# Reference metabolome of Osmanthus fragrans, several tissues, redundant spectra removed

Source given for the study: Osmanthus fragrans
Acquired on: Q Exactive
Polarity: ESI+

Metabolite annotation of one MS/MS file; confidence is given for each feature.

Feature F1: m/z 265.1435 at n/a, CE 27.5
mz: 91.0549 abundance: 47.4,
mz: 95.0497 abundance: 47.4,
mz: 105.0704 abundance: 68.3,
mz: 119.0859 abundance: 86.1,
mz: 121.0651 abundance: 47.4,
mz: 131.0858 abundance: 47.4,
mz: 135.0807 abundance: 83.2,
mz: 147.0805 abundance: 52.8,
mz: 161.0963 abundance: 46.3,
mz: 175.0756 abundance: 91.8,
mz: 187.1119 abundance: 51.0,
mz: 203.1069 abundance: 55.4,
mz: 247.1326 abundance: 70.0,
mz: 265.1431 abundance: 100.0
Ion formula C15H21O4+; adduct and structure open. (p = 1.00).
Peak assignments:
- 91.0549: C7H7+
- 95.0497: C6H7O+
- 105.0704: C8H9+
- 119.0859: C9H11+
- 121.0651: C8H9O+
- 131.0858: C10H11+
- 135.0807: C9H11O+
- 147.0805: C10H11O+
- 161.0963: C11H13O+
- 175.0756: C11H11O2+
- 187.1119: C13H15O+
- 203.1069: C13H15O2+
- 247.1326: C15H19O3+
- 265.1431: C15H21O4+ precursor

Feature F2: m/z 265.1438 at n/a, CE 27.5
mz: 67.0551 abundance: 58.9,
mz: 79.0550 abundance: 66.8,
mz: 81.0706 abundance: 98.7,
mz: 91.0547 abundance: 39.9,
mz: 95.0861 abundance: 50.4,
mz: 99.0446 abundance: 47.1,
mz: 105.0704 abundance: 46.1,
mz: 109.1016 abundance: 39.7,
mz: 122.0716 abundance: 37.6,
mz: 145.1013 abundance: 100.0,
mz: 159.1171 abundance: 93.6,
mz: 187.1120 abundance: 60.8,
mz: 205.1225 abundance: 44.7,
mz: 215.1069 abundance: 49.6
Ion formula C15H21O4+; adduct and structure open. (p = 1.00).
Peak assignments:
- 67.0551: C5H7+
- 79.0550: C6H7+
- 81.0706: C6H9+
- 91.0547: C7H7+
- 95.0861: C7H11+
- 99.0446: C5H7O2+
- 105.0704: C8H9+
- 109.1016: C8H13+
- 145.1013: C11H13+
- 159.1171: C12H15+
- 187.1120: C13H15O+
- 205.1225: C13H17O2+
- 215.1069: C14H15O2+

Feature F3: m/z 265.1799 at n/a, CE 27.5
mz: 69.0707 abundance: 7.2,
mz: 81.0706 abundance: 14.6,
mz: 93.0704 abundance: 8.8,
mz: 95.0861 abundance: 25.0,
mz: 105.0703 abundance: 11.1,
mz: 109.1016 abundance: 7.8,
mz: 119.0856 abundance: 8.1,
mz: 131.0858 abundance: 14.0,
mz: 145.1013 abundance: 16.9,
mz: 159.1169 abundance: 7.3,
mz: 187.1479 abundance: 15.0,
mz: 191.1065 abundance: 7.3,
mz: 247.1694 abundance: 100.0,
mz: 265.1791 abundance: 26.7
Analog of 9a-hydroxy-3,4a,5-trimethyl-5,6,7,8,8a,9-hexahydro-4H-benzo[f][1]benzofuran-2-one (CC1=C2CC3(C)C(C)CCCC3CC2(O)OC1=O); mass difference +14.0157, +CH2. 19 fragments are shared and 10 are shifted. That gives C16H24O3 ([M+H]+). Reads as one more CH2 (methylated form or homolog). Treat the relationship as a lead only.
Peak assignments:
- 69.0707: C5H9+
- 81.0706: C6H9+
- 93.0704: C7H9+
- 95.0861: C7H11+
- 105.0703: C8H9+
- 109.1016: C8H13+
- 119.0856: C9H11+
- 131.0858: C10H11+
- 145.1013: C11H13+
- 159.1169: C12H15+
- 187.1479: C14H19+
- 191.1065: C12H15O2+
- 247.1694: C16H23O2+
- 265.1791: C16H25O3+ precursor

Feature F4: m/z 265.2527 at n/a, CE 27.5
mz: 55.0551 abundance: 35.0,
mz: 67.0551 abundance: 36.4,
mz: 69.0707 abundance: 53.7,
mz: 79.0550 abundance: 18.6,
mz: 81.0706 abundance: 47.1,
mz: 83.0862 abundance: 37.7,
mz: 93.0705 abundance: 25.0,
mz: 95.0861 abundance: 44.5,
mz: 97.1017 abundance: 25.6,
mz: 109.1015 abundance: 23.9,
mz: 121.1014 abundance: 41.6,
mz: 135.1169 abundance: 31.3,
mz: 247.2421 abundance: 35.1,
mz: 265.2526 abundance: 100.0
Likely formula C18H34O2 ([M+H-H2O]+, ion C18H33O+). Likely class: Fatty Acyls. (p = 0.93).
Peak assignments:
- 55.0551: C4H7+
- 67.0551: C5H7+
- 69.0707: C5H9+
- 79.0550: C6H7+
- 81.0706: C6H9+
- 83.0862: C6H11+
- 93.0705: C7H9+
- 95.0861: C7H11+
- 97.1017: C7H13+
- 109.1015: C8H13+
- 121.1014: C9H13+
- 135.1169: C10H15+
- 247.2421: C18H31+
- 265.2526: C18H33O+ precursor

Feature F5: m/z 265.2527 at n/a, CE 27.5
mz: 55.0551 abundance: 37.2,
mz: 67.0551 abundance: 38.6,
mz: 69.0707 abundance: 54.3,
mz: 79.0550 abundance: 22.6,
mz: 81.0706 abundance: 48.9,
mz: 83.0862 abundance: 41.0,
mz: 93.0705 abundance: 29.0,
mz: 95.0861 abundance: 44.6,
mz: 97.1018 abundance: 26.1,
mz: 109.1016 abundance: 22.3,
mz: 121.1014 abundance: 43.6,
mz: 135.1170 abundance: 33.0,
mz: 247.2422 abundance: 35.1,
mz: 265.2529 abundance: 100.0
Likely formula C18H34O2 ([M+H-H2O]+, ion C18H33O+). Likely class: Fatty Acyls. (p = 0.93).
Peak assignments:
- 55.0551: C4H7+
- 67.0551: C5H7+
- 69.0707: C5H9+
- 79.0550: C6H7+
- 81.0706: C6H9+
- 83.0862: C6H11+
- 93.0705: C7H9+
- 95.0861: C7H11+
- 97.1018: C7H13+
- 109.1016: C8H13+
- 121.1014: C9H13+
- 135.1170: C10H15+
- 247.2422: C18H31+
- 265.2529: C18H33O+ precursor

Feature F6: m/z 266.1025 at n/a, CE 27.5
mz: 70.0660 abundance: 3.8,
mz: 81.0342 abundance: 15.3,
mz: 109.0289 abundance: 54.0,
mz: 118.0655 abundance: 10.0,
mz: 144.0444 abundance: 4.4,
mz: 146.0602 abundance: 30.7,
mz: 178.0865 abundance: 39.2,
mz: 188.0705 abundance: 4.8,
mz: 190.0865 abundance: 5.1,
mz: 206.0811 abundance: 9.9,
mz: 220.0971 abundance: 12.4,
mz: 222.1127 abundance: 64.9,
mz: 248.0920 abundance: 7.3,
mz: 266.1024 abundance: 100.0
Likely formula C13H15NO5 ([M+H]+, ion C13H16NO5+). (p = 0.78).
Peak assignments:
- 70.0660: C4H8N+
- 81.0342: C5H5O+
- 109.0289: C6H5O2+
- 118.0655: C8H8N+
- 144.0444: C9H6NO+
- 146.0602: C9H8NO+
- 178.0865: C10H12NO2+
- 188.0705: C11H10NO2+
- 190.0865: C11H12NO2+
- 206.0811: C11H12NO3+
- 220.0971: C12H14NO3+
- 222.1127: C12H16NO3+
- 248.0920: C13H14NO4+
- 266.1024: C13H16NO5+ precursor

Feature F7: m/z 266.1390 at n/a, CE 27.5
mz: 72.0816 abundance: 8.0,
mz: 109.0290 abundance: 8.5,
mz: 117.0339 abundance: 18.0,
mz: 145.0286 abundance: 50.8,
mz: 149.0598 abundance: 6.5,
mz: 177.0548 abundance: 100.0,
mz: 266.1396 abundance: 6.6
Ion formula C14H20NO4+; adduct and structure open. Likely class: Cinnamic acids and derivatives. (p = 1.00).
Peak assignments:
- 72.0816: C4H10N+
- 109.0290: C6H5O2+
- 117.0339: C8H5O+
- 145.0286: C9H5O2+
- 149.0598: C9H9O2+
- 177.0548: C10H9O3+
- 266.1396: C14H20NO4+ precursor

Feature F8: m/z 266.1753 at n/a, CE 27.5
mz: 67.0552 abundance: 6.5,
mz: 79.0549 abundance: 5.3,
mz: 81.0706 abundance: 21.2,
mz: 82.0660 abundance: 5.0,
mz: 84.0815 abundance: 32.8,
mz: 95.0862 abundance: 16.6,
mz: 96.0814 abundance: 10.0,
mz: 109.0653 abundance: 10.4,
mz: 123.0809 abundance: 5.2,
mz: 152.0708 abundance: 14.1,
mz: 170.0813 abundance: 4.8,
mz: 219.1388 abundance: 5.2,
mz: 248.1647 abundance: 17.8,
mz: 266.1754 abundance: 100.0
Ion formula C15H24NO3+; adduct and structure open. (p = 1.00).
Peak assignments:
- 67.0552: C5H7+
- 79.0549: C6H7+
- 81.0706: C6H9+
- 82.0660: C5H8N+
- 84.0815: C5H10N+
- 95.0862: C7H11+
- 96.0814: C6H10N+
- 109.0653: C7H9O+
- 123.0809: C8H11O+
- 152.0708: C8H10NO2+
- 170.0813: C8H12NO3+
- 219.1388: C14H19O2+
- 248.1647: C15H22NO2+
- 266.1754: C15H24NO3+ precursor

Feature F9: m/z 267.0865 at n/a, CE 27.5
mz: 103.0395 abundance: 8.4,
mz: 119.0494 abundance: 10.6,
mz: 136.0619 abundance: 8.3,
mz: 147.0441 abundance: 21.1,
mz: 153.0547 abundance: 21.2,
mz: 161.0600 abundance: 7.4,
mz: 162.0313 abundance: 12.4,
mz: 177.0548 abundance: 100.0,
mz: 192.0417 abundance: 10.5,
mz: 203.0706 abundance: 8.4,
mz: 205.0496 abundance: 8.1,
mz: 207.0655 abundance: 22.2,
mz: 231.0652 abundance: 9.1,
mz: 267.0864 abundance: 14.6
Ion formula C13H15O6+; adduct and structure open. (p = 0.95).
Peak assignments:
- 103.0395: C4H7O3+
- 119.0494: C8H7O+
- 147.0441: C9H7O2+
- 153.0547: C8H9O3+
- 161.0600: C10H9O2+
- 162.0313: C9H6O3+•
- 177.0548: C10H9O3+
- 192.0417: C10H8O4+•
- 203.0706: C12H11O3+
- 205.0496: C11H9O4+
- 207.0655: C11H11O4+
- 231.0652: C13H11O4+
- 267.0864: C13H15O6+ precursor

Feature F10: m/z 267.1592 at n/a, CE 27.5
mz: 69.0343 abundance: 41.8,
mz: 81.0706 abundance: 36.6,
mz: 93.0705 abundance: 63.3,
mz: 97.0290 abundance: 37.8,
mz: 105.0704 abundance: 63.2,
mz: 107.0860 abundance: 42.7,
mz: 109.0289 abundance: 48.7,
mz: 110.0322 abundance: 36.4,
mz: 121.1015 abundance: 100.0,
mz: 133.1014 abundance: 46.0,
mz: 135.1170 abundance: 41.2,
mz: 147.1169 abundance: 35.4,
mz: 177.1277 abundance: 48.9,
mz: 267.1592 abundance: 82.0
Ion formula C15H23O4+; adduct and structure open. (p = 1.00).
Peak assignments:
- 69.0343: C4H5O+
- 81.0706: C6H9+
- 93.0705: C7H9+
- 97.0290: C5H5O2+
- 105.0704: C8H9+
- 107.0860: C8H11+
- 109.0289: C6H5O2+
- 121.1015: C9H13+
- 133.1014: C10H13+
- 135.1170: C10H15+
- 147.1169: C11H15+
- 177.1277: C12H17O+
- 267.1592: C15H23O4+ precursor

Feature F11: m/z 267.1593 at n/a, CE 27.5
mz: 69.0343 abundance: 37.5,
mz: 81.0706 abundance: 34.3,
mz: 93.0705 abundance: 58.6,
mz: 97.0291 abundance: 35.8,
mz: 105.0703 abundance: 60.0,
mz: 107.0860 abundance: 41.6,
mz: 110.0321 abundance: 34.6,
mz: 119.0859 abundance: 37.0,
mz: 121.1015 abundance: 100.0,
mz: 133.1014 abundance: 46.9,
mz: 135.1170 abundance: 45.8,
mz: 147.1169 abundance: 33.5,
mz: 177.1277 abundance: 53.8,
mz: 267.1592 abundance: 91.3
Ion formula C15H23O4+; adduct and structure open. (p = 1.00).
Peak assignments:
- 69.0343: C4H5O+
- 81.0706: C6H9+
- 93.0705: C7H9+
- 97.0291: C5H5O2+
- 105.0703: C8H9+
- 107.0860: C8H11+
- 119.0859: C9H11+
- 121.1015: C9H13+
- 133.1014: C10H13+
- 135.1170: C10H15+
- 147.1169: C11H15+
- 177.1277: C12H17O+
- 267.1592: C15H23O4+ precursor

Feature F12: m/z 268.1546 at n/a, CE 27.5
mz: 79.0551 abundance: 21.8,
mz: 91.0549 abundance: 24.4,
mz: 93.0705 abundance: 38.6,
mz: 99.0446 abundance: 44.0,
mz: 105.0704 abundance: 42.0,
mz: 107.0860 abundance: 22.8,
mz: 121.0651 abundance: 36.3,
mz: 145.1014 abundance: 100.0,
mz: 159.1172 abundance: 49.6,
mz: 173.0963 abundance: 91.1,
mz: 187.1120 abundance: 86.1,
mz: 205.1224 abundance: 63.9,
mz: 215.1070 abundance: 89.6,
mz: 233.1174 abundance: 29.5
Level 3: related to the [M+NH4]+ ion of parthenolide, C=C1C(=O)OC2C1CCC(C)=CCCC1(C)OC21, with +O -CH2 (+1.9793 Da). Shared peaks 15, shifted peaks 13. So [M+NH4]+ of C14H18O4. Treat the relationship as a lead only.
Peak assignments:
- 79.0551: C6H7+
- 91.0549: C7H7+
- 93.0705: C7H9+
- 105.0704: C8H9+
- 107.0860: C8H11+
- 121.0651: C8H9O+
- 145.1014: C11H13+
- 159.1172: C12H15+
- 173.0963: C12H13O+
- 187.1120: C13H15O+
- 205.1224: C13H17O2+
- 215.1070: C14H15O2+
- 233.1174: C14H17O3+

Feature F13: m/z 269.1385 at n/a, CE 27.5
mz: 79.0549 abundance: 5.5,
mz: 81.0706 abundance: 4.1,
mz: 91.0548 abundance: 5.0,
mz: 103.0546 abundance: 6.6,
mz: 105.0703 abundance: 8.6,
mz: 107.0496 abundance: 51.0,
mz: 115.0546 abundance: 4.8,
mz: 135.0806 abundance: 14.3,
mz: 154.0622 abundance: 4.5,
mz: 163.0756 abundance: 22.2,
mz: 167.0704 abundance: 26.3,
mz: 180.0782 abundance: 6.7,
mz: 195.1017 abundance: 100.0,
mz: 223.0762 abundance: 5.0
Likely formula C14H20O5 ([M+H]+, ion C14H21O5+). (p = 0.98).
Peak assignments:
- 79.0549: C6H7+
- 81.0706: C6H9+
- 91.0548: C7H7+
- 103.0546: C8H7+
- 105.0703: C8H9+
- 107.0496: C7H7O+
- 115.0546: C9H7+
- 135.0806: C9H11O+
- 163.0756: C10H11O2+
- 167.0704: C9H11O3+
- 195.1017: C11H15O3+

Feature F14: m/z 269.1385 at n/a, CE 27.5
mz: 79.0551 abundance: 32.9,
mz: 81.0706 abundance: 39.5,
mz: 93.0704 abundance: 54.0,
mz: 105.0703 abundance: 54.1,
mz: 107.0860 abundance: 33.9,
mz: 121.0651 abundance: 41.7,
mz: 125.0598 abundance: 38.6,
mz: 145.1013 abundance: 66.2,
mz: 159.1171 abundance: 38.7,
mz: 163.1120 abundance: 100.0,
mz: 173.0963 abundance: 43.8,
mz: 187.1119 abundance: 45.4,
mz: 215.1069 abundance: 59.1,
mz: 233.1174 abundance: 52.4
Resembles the [M+H-H2O]+ spectrum of Dihydroartemisinin (CC1CCC2C(C)C(O)OC3OC4(C)CCC1C32OO4, m/z 267.1591); the precursor differs by +O -CH2. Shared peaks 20, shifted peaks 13. Ion formula C14H21O5+. The formula is firmer than the structure.
Peak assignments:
- 79.0551: C6H7+
- 81.0706: C6H9+
- 93.0704: C7H9+
- 105.0703: C8H9+
- 107.0860: C8H11+
- 121.0651: C8H9O+
- 125.0598: C7H9O2+
- 145.1013: C11H13+
- 163.1120: C11H15O+
- 173.0963: C12H13O+
- 187.1119: C13H15O+
- 215.1069: C14H15O2+
- 233.1174: C14H17O3+

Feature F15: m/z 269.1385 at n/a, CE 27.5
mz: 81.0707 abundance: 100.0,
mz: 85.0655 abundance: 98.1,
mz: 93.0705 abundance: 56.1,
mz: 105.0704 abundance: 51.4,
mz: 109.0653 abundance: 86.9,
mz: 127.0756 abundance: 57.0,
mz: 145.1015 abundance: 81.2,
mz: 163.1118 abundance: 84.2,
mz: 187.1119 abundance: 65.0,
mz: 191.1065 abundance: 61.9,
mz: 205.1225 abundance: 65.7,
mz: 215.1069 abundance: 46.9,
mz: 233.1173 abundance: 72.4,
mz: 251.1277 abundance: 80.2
Ion formula C14H21O5+; adduct and structure open. (p = 1.00).
Peak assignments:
- 81.0707: C6H9+
- 85.0655: C5H9O+
- 93.0705: C7H9+
- 105.0704: C8H9+
- 109.0653: C7H9O+
- 127.0756: C7H11O2+
- 145.1015: C11H13+
- 163.1118: C11H15O+
- 187.1119: C13H15O+
- 191.1065: C12H15O2+
- 205.1225: C13H17O2+
- 215.1069: C14H15O2+
- 233.1173: C14H17O3+
- 251.1277: C14H19O4+

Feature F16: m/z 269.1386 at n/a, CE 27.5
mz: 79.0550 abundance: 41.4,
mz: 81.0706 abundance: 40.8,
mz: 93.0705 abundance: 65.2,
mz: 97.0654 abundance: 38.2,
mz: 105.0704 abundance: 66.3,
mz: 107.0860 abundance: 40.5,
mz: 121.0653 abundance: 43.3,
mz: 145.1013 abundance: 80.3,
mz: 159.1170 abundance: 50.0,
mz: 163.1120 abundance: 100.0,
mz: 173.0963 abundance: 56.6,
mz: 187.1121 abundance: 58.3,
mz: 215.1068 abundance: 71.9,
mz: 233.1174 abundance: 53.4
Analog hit: Dihydroartemisinin | CC1CCC2C(C)C(O)OC3OC4(C)CCC1C32OO4 | [M+H-H2O]+ | delta +1.9793 | +O -CH2. (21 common, 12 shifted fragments) Ion formula C14H21O5+. The scaffold is a hypothesis.
Peak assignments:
- 79.0550: C6H7+
- 81.0706: C6H9+
- 93.0705: C7H9+
- 97.0654: C6H9O+
- 105.0704: C8H9+
- 107.0860: C8H11+
- 121.0653: C8H9O+
- 145.1013: C11H13+
- 163.1120: C11H15O+
- 173.0963: C12H13O+
- 187.1121: C13H15O+
- 215.1068: C14H15O2+
- 233.1174: C14H17O3+

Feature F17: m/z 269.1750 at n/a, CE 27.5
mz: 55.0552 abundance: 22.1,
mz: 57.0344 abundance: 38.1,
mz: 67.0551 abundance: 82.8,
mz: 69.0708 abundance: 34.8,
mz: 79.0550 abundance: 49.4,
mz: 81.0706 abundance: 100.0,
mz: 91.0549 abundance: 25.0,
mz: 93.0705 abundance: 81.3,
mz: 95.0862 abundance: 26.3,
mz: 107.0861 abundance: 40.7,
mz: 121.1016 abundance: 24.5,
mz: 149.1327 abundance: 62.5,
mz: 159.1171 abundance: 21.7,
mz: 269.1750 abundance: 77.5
Ion formula C15H25O4+; adduct and structure open. (p = 1.00).
Peak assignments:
- 55.0552: C4H7+
- 57.0344: C3H5O+
- 67.0551: C5H7+
- 69.0708: C5H9+
- 79.0550: C6H7+
- 81.0706: C6H9+
- 91.0549: C7H7+
- 93.0705: C7H9+
- 95.0862: C7H11+
- 107.0861: C8H11+
- 121.1016: C9H13+
- 149.1327: C11H17+
- 159.1171: C12H15+
- 269.1750: C15H25O4+ precursor

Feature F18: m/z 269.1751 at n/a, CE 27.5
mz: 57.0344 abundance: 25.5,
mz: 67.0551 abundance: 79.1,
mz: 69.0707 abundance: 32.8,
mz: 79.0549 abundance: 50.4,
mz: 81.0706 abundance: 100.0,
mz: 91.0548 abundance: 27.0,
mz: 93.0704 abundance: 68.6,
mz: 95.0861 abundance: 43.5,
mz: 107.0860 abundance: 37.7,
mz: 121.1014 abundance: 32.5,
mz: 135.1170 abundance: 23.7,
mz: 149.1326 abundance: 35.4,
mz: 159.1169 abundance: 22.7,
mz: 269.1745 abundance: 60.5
Ion formula C15H25O4+; adduct and structure open. (p = 1.00).
Peak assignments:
- 57.0344: C3H5O+
- 67.0551: C5H7+
- 69.0707: C5H9+
- 79.0549: C6H7+
- 81.0706: C6H9+
- 91.0548: C7H7+
- 93.0704: C7H9+
- 95.0861: C7H11+
- 107.0860: C8H11+
- 121.1014: C9H13+
- 135.1170: C10H15+
- 149.1326: C11H17+
- 159.1169: C12H15+
- 269.1745: C15H25O4+ precursor

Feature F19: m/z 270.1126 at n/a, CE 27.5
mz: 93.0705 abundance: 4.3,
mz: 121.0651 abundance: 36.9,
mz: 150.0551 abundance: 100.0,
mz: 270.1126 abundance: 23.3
Likely formula C16H15NO3 ([M+H]+, ion C16H16NO3+). (p = 0.71).
Peak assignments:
- 93.0705: C7H9+
- 121.0651: C8H9O+
- 150.0551: C8H8NO2+
- 270.1126: C16H16NO3+ precursor

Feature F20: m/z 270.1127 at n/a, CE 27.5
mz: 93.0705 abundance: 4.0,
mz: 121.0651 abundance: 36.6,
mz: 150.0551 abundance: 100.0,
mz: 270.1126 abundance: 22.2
Likely formula C16H15NO3 ([M+H]+, ion C16H16NO3+). (p = 0.71).
Peak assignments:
- 93.0705: C7H9+
- 121.0651: C8H9O+
- 150.0551: C8H8NO2+
- 270.1126: C16H16NO3+ precursor
